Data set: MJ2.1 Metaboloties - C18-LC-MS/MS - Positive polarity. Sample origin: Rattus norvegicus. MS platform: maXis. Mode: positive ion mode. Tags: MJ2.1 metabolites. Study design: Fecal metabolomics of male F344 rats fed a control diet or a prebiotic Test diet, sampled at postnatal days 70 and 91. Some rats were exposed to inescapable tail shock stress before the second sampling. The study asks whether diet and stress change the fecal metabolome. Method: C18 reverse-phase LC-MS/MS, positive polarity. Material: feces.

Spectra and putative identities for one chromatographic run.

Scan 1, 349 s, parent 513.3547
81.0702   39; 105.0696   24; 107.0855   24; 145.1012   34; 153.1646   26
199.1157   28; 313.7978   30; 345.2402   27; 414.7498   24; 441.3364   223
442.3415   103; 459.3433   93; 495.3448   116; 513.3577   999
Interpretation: Ion C30H50NaO5+, likely [M+Na]+ of C30H50O5; structure open.
Peak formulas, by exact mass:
81.0702 = C6H9+
105.0696 = C8H9+
107.0855 = C8H11+
145.1012 = C11H13+
153.1646 = C11H21+
345.2402 = C20H34NaO3+
441.3364 = C29H45O3+ (loss of CH5NaO2)
459.3433 = C27H48NaO4+ (loss of C3H2O)
495.3448 = C30H48NaO4+ (loss of H2O)
513.3577 = precursor
Chance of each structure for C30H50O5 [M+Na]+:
Cycloastragenol, CC(C)(O)C1CCC(C)(C2C(O)CC3(C)C4CC(O)C5C(C)(C)C(O)CCC56CC46CCC23C)O1 (0.26)
C=C1C(=CC=C2CCCC3(C)C2CCC3C(C)OCCC(O)C(O)(CC)CC)CC(O)CC1CO (0.07)
CC(CCCC(C)(C)O)C1CCC2C3=CC=C4CC(O)C(OCCCO)C(O)C4(C)C3CCC21C (0.06)
something else (0.61)

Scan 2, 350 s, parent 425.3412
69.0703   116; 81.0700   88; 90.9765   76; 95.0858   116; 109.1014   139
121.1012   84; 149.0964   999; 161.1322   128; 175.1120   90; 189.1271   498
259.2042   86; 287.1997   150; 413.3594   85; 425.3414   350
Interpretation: Ion formula C29H45O2+; adduct and structure open. Class: Prenol lipids.
Peak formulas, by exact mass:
69.0703 = C5H9+
81.0700 = C6H9+
95.0858 = C7H11+
109.1014 = C8H13+
121.1012 = C9H13+
149.0964 = C10H13O+
161.1322 = C12H17+
175.1120 = C12H15O+
189.1271 = C13H17O+
287.1997 = C19H27O2+
425.3414 = precursor

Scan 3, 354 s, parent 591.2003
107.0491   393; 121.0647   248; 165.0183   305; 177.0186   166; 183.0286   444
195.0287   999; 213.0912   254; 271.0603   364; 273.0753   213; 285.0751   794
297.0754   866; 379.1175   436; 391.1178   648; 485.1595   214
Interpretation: Ion C36H31O8+, likely [M+H]+ of C36H30O8; structure open. Class: Diarylheptanoids.
Peak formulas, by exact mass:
107.0491 = C7H7O+
121.0647 = C8H9O+
165.0183 = C8H5O4+
177.0186 = C9H5O4+
183.0286 = C8H7O5+
195.0287 = C9H7O5+
213.0912 = C14H13O2+
271.0603 = C15H11O5+
273.0753 = C15H13O5+
285.0751 = C16H13O5+
297.0754 = C17H13O5+
379.1175 = C22H19O6+
391.1178 = C23H19O6+
485.1595 = C29H25O7+

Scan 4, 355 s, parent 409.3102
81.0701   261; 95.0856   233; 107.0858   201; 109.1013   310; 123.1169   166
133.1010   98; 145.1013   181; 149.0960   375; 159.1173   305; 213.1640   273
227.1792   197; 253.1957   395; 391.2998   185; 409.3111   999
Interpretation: Formula only (level 4): ion C28H41O2+; adduct uncertain.
Peak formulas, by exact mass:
81.0701 = C6H9+
95.0856 = C7H11+
107.0858 = C8H11+
109.1013 = C8H13+
123.1169 = C9H15+
133.1010 = C10H13+
145.1013 = C11H13+
149.0960 = C10H13O+
159.1173 = C12H15+
213.1640 = C16H21+
227.1792 = C17H23+
253.1957 = C19H25+
391.2998 = C28H39O+ (loss of H2O)
409.3111 = precursor

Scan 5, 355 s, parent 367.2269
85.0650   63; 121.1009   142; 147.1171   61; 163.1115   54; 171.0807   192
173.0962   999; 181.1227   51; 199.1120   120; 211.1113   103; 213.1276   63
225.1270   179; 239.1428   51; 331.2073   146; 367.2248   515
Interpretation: Ion formula C24H31O3+; adduct and structure open. Class: Steroids and steroid derivatives.
Peak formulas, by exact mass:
85.0650 = C5H9O+
121.1009 = C9H13+
147.1171 = C11H15+
163.1115 = C11H15O+
171.0807 = C12H11O+
173.0962 = C12H13O+
181.1227 = C11H17O2+
199.1120 = C14H15O+
211.1113 = C15H15O+
213.1276 = C15H17O+
225.1270 = C16H17O+
239.1428 = C17H19O+
331.2073 = C24H27O+ (loss of 2 H2O)
367.2248 = precursor

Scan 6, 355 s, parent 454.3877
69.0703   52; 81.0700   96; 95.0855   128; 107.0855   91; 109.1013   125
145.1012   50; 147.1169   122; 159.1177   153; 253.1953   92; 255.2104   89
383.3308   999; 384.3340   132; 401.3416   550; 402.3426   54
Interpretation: [M+NH4]+ of C27H48O4: 5beta-cholestane-3alpha,7alpha,12alpha,26-tetrol, CC(CO)CCCC(C)C1CCC2C3C(O)CC4CC(O)CCC4(C)C3CC(O)C12C, or an isomer much like it. Class: Steroids and steroid derivatives.
Peak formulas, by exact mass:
69.0703 = C5H9+
81.0700 = C6H9+
95.0855 = C7H11+
107.0855 = C8H11+
109.1013 = C8H13+
145.1012 = C11H13+
147.1169 = C11H15+
159.1177 = C12H15+
383.3308 = C27H43O+ (loss of H9NO3)
401.3416 = C27H45O2+ (loss of 2 H2O + NH3)
Chance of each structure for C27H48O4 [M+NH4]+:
5beta-cholestane-3alpha,7alpha,12alpha,26-tetrol, CC(CO)CCCC(C)C1CCC2C3C(O)CC4CC(O)CCC4(C)C3CC(O)C12C (0.42)
5beta-Cholestane-3alpha,7alpha,12alpha,23-tetrol, CC(C)CC(O)CC(C)C1CCC2C3C(O)CC4CC(O)CCC4(C)C3CC(O)C12C (0.05)
Cholestane-3,7,12,25-tetrol, CC(CCCC(C)(C)O)C1CCC2C3C(O)CC4CC(O)CCC4(C)C3CC(O)C12C (0.04)
5alpha-Cholestane-3alpha,7alpha,16alpha,26-tetrol, CC(CO)CCCC(C)C1C(O)CC2C3C(O)CC4CC(O)CCC4(C)C3CCC21C (0.04)
5beta-cholestane-3alpha,7alpha,12alpha,24-tetrol, CC(C)C(O)CCC(C)C1CCC2C3C(O)CC4CC(O)CCC4(C)C3CC(O)C12C (0.03)
something else (0.42)

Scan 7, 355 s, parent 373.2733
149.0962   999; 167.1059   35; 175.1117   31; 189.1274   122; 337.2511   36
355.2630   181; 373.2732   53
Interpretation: Ion formula C24H37O3+; adduct and structure open.
Peak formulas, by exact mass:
149.0962 = C10H13O+
189.1274 = C13H17O+
355.2630 = C24H35O2+ (loss of H2O)
373.2732 = precursor

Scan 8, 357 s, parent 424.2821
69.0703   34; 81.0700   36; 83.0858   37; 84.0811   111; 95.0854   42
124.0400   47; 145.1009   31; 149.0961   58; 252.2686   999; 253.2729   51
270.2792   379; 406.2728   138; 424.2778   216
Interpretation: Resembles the [M+H]+ spectrum of LPE O-16:1 (m/z 438.2979); the precursor differs by -CH2. Likely C20H42NO6P, observed as [M+H]+. Reads as one CH2 fewer (demethylated form or lower homolog). The scaffold is a hypothesis.
Peak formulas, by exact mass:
69.0703 = C5H9+
81.0700 = C6H9+
83.0858 = C6H11+
84.0811 = C5H10N+
95.0854 = C7H11+
252.2686 = C17H34N+
270.2792 = C17H36NO+
406.2728 = C20H41NO5P+ (loss of H2O)
424.2778 = precursor

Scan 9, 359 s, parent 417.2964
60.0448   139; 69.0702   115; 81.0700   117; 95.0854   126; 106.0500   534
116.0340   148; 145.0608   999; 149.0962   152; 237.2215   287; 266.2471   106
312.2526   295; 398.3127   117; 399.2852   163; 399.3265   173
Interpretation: Ion C21H41N2O6+, likely [M+H]+ of C21H40N2O6; structure open. Class: Carboxylic acids and derivatives.
Peak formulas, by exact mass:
60.0448 = C2H6NO+
69.0702 = C5H9+
81.0700 = C6H9+
95.0854 = C7H11+
106.0500 = C3H8NO3+
116.0340 = C4H6NO3+
145.0608 = C5H9N2O3+
149.0962 = C10H13O+
237.2215 = C16H29O+
266.2471 = C17H32NO+
312.2526 = C18H34NO3+
399.2852 = C21H39N2O5+ (loss of H2O)
Chance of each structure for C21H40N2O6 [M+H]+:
CCCCCCCCCCCCCC(O)CC(=O)NCC(=O)NC(CO)C(=O)O (in silico) (0.15)
CC(C)CCCCCCCCCCC(O)CC(=O)NCC(=O)NC(CO)C(=O)O (in silico) (0.06)
something else (0.79)

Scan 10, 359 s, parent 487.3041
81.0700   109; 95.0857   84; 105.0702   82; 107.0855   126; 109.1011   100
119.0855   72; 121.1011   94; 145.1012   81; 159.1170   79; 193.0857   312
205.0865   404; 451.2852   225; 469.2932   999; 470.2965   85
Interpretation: Ion formula C29H43O6+; adduct and structure open.
Peak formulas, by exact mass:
81.0700 = C6H9+
95.0857 = C7H11+
105.0702 = C8H9+
107.0855 = C8H11+
109.1011 = C8H13+
119.0855 = C9H11+
121.1011 = C9H13+
145.1012 = C11H13+
159.1170 = C12H15+
193.0857 = C11H13O3+
205.0865 = C12H13O3+
451.2852 = C29H39O4+ (loss of 2 H2O)
469.2932 = C29H41O5+ (loss of H2O)

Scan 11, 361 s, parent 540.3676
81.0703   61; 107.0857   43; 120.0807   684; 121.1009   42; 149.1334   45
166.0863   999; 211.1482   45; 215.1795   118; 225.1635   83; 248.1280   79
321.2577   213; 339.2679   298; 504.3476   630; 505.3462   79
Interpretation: Putatively Phe-DCA (C33H49NO5, [M+H]+): CC(CCC(=O)NC(Cc1ccccc1)C(=O)O)C1CCC2C3CCC4CC(O)CCC4(C)C3CC(O)C12C The spectrum does not separate it from Phenylalanine conjugated chenodeoxycholic acid (CC(CCC(=O)NC(Cc1ccccc1)C(=O)O)C1CCC2C3C(O)CC4CC(O)CCC4(C)C3CCC12C).
Peak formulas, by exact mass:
81.0703 = C6H9+
107.0857 = C8H11+
120.0807 = C8H10N+
121.1009 = C9H13+
149.1334 = C11H17+
166.0863 = C9H12NO2+
211.1482 = C16H19+
215.1795 = C16H23+
225.1635 = C17H21+
248.1280 = C14H18NO3+
321.2577 = C24H33+
339.2679 = C24H35O+
504.3476 = C33H46NO3+ (loss of 2 H2O)

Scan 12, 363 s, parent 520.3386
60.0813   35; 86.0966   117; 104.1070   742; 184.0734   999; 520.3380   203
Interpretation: lysophosphatidylcholine; LPC 18:2; C26H50NO7P; [M+H]+. The chain is known only by its carbons and double bonds.
Peak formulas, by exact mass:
86.0966 = C5H12N+
104.1070 = C5H14NO+
184.0734 = C5H15NO4P+
520.3380 = precursor

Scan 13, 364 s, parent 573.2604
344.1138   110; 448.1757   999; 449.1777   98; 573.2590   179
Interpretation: No annotation.

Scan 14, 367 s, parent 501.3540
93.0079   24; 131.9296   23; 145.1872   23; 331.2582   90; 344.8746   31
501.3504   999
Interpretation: Not annotated.

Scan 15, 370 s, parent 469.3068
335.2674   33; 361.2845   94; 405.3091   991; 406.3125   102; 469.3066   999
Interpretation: Not annotated.

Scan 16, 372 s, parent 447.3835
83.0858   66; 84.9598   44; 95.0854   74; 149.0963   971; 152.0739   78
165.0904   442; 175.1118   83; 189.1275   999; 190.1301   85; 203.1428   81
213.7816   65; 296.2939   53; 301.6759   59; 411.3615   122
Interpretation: Ion C29H51O3+, likely [M+H]+ of C29H50O3; structure open. Class: Prenol lipids.
Peak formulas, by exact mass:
83.0858 = C6H11+
95.0854 = C7H11+
149.0963 = C10H13O+
165.0904 = C10H13O2+
175.1118 = C12H15O+
189.1275 = C13H17O+
203.1428 = C14H19O+
411.3615 = C29H47O+ (loss of 2 H2O)
Chance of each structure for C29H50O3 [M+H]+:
13-hydroxy-alpha-tocopherol, Cc1c(C)c2c(c(C)c1O)CCC(C)(CCCC(C)CCCC(C)CCCC(C)CO)O2 (0.07)
Cc1c(C)c2c(c(C)c1O)CCC(C)(CCCC(C)CCCC(C)CCCC(C)(C)O)O2 (0.05)
Tocopherylquinone, CC1=C(C)C(=O)C(CCC(C)(O)CCCC(C)CCCC(C)CCCC(C)C)=C(C)C1=O (0.03)
something else (0.85)

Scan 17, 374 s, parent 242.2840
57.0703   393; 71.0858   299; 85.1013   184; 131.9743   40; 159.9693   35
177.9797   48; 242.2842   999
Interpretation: Ion formula C16H36N+; adduct and structure open. Class: Organonitrogen compounds.
Peak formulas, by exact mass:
57.0703 = C4H9+
71.0858 = C5H11+
85.1013 = C6H13+
242.2842 = precursor

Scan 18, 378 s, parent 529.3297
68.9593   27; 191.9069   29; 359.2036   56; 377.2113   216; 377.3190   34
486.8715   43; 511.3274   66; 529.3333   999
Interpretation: Not annotated.

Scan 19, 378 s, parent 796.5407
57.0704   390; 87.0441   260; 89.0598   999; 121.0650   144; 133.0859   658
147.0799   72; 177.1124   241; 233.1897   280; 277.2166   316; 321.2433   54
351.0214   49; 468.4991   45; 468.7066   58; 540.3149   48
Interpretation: Ion C40H78NO14+, likely [M+NH4]+ of C40H74O14; structure open. Class: Benzene and substituted derivatives.
Peak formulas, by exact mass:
57.0704 = C4H9+
87.0441 = C4H7O2+
89.0598 = C4H9O2+
121.0650 = C8H9O+
133.0859 = C6H13O3+
147.0799 = C10H11O+
177.1124 = C8H17O4+
233.1897 = C16H25O+
277.2166 = C18H29O2+
321.2433 = C20H33O3+
Chance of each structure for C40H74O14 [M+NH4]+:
Triton X-100.13, CC(C)(C)CC(C)(C)c1ccc(OCCOCCOCCOCCOCCOCCOCCOCCOCCOCCOCCOCCOCCO)cc1 (0.48)
CCCCCCCCc1ccc(OCCOCCOCCOCCOCCOCCOCCOCCOCCOCCOCCOCCOCCO)cc1 (0.15)
something else (0.37)

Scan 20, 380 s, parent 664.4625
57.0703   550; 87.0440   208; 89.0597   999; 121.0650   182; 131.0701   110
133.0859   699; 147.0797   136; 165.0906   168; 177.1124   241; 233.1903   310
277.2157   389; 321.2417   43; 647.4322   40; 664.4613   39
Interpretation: Level 3: related to the [M+NH4]+ ion of Nonoxynol-9, CCCCCCCCCc1ccc(OCCOCCOCCOCCOCCOCCOCCOCCOCCO)cc1, with +CH2O (+30.0106 Da). Ion C34H66NO11+, neutral C34H62O11. The formula is firmer than the structure.
Peak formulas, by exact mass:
57.0703 = C4H9+
87.0440 = C4H7O2+
89.0597 = C4H9O2+
121.0650 = C8H9O+
131.0701 = C6H11O3+
133.0859 = C6H13O3+
147.0797 = C10H11O+
165.0906 = C10H13O2+
177.1124 = C8H17O4+
277.2157 = C18H29O2+
321.2417 = C20H33O3+
664.4613 = precursor

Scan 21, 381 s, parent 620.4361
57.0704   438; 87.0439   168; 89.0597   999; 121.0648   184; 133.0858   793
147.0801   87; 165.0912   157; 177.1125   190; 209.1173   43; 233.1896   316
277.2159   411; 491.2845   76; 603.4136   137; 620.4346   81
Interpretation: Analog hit: Nonoxynol-9 | CCCCCCCCCc1ccc(OCCOCCOCCOCCOCCOCCOCCOCCOCCO)cc1 | [M+NH4]+ | delta -14.0157 | -CH2. Likely C32H58O10, observed as [M+NH4]+. Suggests one CH2 fewer (demethylated form or lower homolog). The scaffold is a hypothesis.
Peak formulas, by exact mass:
57.0704 = C4H9+
87.0439 = C4H7O2+
89.0597 = C4H9O2+
121.0648 = C8H9O+
133.0858 = C6H13O3+
147.0801 = C10H11O+
165.0912 = C10H13O2+
177.1125 = C8H17O4+
209.1173 = C12H17O3+
233.1896 = C16H25O+
277.2159 = C18H29O2+
491.2845 = C24H43O10+
620.4346 = precursor

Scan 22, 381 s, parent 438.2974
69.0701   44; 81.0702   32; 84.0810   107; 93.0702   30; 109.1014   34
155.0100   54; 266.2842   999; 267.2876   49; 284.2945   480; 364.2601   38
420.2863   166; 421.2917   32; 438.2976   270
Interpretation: LPE O-16:1, C21H44NO6P, [M+H]+ (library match). Double-bond position and branching are not determined. Class: ether lysophosphatidylethanolamine.
Peak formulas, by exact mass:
81.0702 = C6H9+
84.0810 = C5H10N+
155.0100 = C3H8O5P+
266.2842 = C18H36N+
284.2945 = C18H38NO+
364.2601 = C18H39NO4P+ (loss of C3H6O2)
420.2863 = C21H43NO5P+ (loss of H2O)
438.2976 = precursor

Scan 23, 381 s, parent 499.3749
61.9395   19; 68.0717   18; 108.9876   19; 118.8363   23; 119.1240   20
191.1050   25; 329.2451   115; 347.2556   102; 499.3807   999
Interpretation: Unassigned.

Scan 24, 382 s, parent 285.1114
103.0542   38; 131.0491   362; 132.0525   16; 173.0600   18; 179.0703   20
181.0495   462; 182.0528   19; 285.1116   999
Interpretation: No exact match. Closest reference: Pinocembrin, O=C1CC(c2ccccc2)Oc2cc(O)cc(O)c21 ([M+H]+ 257.0808), shifted by +28.0313 (+C2H4). That gives C17H16O4 ([M+H]+).
Peak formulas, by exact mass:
103.0542 = C8H7+
131.0491 = C9H7O+
173.0600 = C11H9O2+
179.0703 = C10H11O3+
181.0495 = C9H9O4+
285.1116 = precursor

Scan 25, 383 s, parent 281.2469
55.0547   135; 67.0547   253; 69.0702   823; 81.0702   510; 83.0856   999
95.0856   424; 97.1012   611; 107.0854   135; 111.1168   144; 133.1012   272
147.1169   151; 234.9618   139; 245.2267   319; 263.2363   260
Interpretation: Ion formula C18H33O2+; adduct and structure open. Class: Fatty Acyls.
Peak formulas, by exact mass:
55.0547 = C4H7+
67.0547 = C5H7+
69.0702 = C5H9+
81.0702 = C6H9+
83.0856 = C6H11+
95.0856 = C7H11+
97.1012 = C7H13+
107.0854 = C8H11+
111.1168 = C8H15+
133.1012 = C10H13+
147.1169 = C11H15+
245.2267 = C18H29+ (loss of 2 H2O)
263.2363 = C18H31O+ (loss of H2O)

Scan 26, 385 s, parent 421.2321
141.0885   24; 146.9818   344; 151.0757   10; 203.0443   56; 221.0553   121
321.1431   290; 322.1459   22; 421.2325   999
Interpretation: Ion C18H39NaO7P+, likely [M+Na]+ of C18H39O7P; structure open. Class: Organic phosphoric acids and derivatives.
Peak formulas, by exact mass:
141.0885 = C6H14NaO2+
146.9818 = C2H5NaO4P+
203.0443 = C6H13NaO4P+
221.0553 = C6H15NaO5P+
321.1431 = C12H27NaO6P+
421.2325 = precursor
Chance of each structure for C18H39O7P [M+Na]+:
Tri(butoxyethyl)phosphate, CCCCOCCOP(=O)(OCCOCCCC)OCCOCCCC (0.17)
something else (0.83)

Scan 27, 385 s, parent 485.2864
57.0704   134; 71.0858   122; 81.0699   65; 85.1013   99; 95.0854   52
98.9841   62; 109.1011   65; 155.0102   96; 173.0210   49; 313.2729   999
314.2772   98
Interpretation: Tentative: LPG 16:0 (C22H45O9P, [M+H]+). Branching and the place of the chain on the backbone are not determined. Belongs to lysophosphatidylglycerol.
Peak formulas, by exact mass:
109.1011 = C8H13+
155.0102 = C3H8O5P+
173.0210 = C3H10O6P+
313.2729 = C19H37O3+

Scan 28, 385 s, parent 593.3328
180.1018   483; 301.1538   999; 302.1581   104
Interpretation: Ion formula C33H45N4O6+; adduct and structure open. Class: Tetrapyrroles and derivatives.
Peak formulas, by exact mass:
180.1018 = C10H14NO2+
301.1538 = C17H21N2O3+

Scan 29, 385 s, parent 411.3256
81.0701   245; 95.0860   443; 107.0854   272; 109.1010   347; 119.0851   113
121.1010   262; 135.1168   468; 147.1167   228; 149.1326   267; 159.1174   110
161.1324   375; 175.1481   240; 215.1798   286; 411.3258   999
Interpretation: Ion formula C28H43O2+; adduct and structure open. Class: Steroids and steroid derivatives.
Peak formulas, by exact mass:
81.0701 = C6H9+
95.0860 = C7H11+
107.0854 = C8H11+
109.1010 = C8H13+
119.0851 = C9H11+
121.1010 = C9H13+
135.1168 = C10H15+
147.1167 = C11H15+
149.1326 = C11H17+
159.1174 = C12H15+
161.1324 = C12H17+
175.1481 = C13H19+
215.1798 = C16H23+
411.3258 = precursor

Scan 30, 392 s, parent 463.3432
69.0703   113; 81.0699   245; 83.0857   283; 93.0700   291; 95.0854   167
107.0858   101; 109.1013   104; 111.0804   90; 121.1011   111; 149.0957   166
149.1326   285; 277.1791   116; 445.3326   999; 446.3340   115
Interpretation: Ion formula C28H47O5+; adduct and structure open.
Peak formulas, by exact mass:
69.0703 = C5H9+
81.0699 = C6H9+
83.0857 = C6H11+
93.0700 = C7H9+
95.0854 = C7H11+
107.0858 = C8H11+
109.1013 = C8H13+
111.0804 = C7H11O+
121.1011 = C9H13+
149.0957 = C10H13O+
149.1326 = C11H17+
277.1791 = C17H25O3+
445.3326 = C28H45O4+ (loss of H2O)
